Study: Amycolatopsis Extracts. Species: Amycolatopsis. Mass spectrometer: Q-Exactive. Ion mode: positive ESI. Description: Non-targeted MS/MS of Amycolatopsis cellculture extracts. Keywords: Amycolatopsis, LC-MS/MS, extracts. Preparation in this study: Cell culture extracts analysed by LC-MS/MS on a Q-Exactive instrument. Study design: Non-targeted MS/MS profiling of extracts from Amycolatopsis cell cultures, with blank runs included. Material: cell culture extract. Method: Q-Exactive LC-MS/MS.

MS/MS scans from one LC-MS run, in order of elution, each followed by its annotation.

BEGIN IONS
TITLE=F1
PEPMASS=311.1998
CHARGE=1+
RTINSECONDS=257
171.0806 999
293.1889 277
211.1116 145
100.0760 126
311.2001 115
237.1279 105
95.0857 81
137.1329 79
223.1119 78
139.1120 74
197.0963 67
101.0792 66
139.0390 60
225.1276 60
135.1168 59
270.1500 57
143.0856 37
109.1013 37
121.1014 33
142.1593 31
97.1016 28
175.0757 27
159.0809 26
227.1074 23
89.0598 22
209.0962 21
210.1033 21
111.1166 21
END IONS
Peaks explained: 293.1889 C21H25O+, 237.1279 C17H17O+, 211.1116 C15H15O+, 171.0806 C12H11O+, 137.1329 C10H17+, 95.0857 C7H11+. Composition C21H27O2+; not identified further. Estimated probability 1.00.

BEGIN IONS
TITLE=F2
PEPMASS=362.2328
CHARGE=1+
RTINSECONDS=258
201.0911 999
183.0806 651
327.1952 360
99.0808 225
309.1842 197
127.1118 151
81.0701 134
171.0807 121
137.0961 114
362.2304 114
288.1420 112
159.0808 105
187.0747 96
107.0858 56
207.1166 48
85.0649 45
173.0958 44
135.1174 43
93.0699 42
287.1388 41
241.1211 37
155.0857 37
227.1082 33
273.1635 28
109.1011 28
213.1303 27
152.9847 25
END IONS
Likely formula C21H28O4 ([M+NH4]+, ion C21H32NO4+). Estimated probability 1.00.
Candidates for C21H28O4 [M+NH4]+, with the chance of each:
Formebolone, CC12C=C(C=O)C(=O)C=C1CCC1C2C(O)CC2(C)C1CCC2(C)O 0.39
Pestalotioquinol A, C=C(C#Cc1cc(O)ccc1O)CCC=C(C)CCC(O)C(C)(C)O 0.03
none of these 0.58

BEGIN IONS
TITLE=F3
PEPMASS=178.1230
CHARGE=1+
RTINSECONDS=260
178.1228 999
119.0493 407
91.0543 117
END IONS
Composition C11H16NO+; not identified further. Estimated probability 1.00.
Candidates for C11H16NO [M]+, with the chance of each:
trimethyl(phenacyl)azanium, C[N+](C)(C)CC(=O)c1ccccc1 0.15
(2-formylphenyl)methyl-trimethylazanium, C[N+](C)(C)Cc1ccccc1C=O 0.05
none of these 0.80

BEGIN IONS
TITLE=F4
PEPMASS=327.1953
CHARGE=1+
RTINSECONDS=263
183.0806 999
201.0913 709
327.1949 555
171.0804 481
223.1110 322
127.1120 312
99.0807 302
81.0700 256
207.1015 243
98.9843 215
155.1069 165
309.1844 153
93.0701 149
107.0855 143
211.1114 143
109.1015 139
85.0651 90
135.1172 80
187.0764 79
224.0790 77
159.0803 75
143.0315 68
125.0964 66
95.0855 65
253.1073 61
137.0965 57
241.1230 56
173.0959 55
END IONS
Ion formula probably C21H27O3+. Estimated probability 0.78.

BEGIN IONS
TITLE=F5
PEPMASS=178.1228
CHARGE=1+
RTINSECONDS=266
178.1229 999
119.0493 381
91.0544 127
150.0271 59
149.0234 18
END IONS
Fragments: 119.0493 C8H7O+, 91.0544 C7H7+. Composition C11H16NO+; not identified further. Estimated probability 1.00.
Candidates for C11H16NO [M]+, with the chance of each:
trimethyl(phenacyl)azanium, C[N+](C)(C)CC(=O)c1ccccc1 0.31
none of these 0.69

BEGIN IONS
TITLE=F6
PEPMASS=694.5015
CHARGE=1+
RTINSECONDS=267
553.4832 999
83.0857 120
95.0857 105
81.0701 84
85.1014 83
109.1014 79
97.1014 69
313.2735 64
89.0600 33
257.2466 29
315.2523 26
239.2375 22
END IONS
Peaks explained: 553.4832 C34H65O5+, 83.0857 C6H11+. Composition C36H73NO9P+; not identified further. Class: Glycerophospholipids. Estimated probability 0.99.

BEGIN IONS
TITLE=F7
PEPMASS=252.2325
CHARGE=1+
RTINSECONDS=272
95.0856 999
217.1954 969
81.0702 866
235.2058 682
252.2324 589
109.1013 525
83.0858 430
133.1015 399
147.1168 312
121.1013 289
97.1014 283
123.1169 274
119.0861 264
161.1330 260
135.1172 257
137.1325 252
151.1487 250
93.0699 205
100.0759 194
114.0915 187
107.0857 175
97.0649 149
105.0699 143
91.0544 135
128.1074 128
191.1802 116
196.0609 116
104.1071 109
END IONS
Fragment formulas: 217.1954 C16H25+, 95.0856 C7H11+. Likely formula C16H29NO ([M+H]+, ion C16H30NO+). Estimated probability 0.74.

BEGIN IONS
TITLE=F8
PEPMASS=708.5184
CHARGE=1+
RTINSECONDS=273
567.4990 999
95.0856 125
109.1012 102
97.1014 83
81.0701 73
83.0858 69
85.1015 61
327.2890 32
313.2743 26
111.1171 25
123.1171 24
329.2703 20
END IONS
Composition C37H75NO9P+; not identified further. Class: Glycerophospholipids. Estimated probability 0.96.

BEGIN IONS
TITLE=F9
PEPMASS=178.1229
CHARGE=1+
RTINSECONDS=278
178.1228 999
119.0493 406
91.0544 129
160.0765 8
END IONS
Fragments: 119.0493 C8H7O+, 91.0544 C7H7+. Composition C11H16NO+; not identified further. Estimated probability 0.99.
Candidates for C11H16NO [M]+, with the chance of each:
trimethyl(phenacyl)azanium, C[N+](C)(C)CC(=O)c1ccccc1 0.19
[(E)-2-(4-hydroxyphenyl)ethenyl]-trimethylazanium, C[N+](C)(C)C=Cc1ccc(O)cc1 0.06
trimethyl-(4-methylbenzoyl)azanium, Cc1ccc(C(=O)[N+](C)(C)C)cc1 0.06
(2-formylphenyl)methyl-trimethylazanium, C[N+](C)(C)Cc1ccccc1C=O 0.04
none of these 0.65

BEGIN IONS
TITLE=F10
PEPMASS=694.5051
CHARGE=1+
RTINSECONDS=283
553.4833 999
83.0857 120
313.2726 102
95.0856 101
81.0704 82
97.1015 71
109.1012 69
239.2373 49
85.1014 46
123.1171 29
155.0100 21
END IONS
Fragments: 553.4833 C34H65O5+, 83.0857 C6H11+. Composition C36H73NO9P+; not identified further. Class: Glycerophospholipids. Estimated probability 0.99.

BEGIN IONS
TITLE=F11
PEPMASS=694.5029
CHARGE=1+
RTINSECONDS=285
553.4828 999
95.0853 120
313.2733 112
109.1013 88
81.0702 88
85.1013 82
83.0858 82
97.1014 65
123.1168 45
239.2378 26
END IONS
Composition C36H73NO9P+; not identified further. Class: Glycerophospholipids. Estimated probability 0.99.

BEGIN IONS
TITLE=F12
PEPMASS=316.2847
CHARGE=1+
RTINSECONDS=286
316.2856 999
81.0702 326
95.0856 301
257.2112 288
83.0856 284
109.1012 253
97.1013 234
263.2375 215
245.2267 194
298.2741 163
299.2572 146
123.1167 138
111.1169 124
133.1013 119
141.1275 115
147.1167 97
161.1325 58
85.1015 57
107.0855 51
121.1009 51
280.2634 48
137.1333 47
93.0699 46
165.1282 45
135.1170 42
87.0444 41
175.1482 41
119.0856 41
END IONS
Assigned ions: 257.2112 C15H29O3+, 109.1012 C8H13+, 97.1013 C7H13+, 95.0856 C7H11+, 83.0856 C6H11+, 81.0702 C6H9+. Composition C18H38NO3+; not identified further. Estimated probability 1.00.
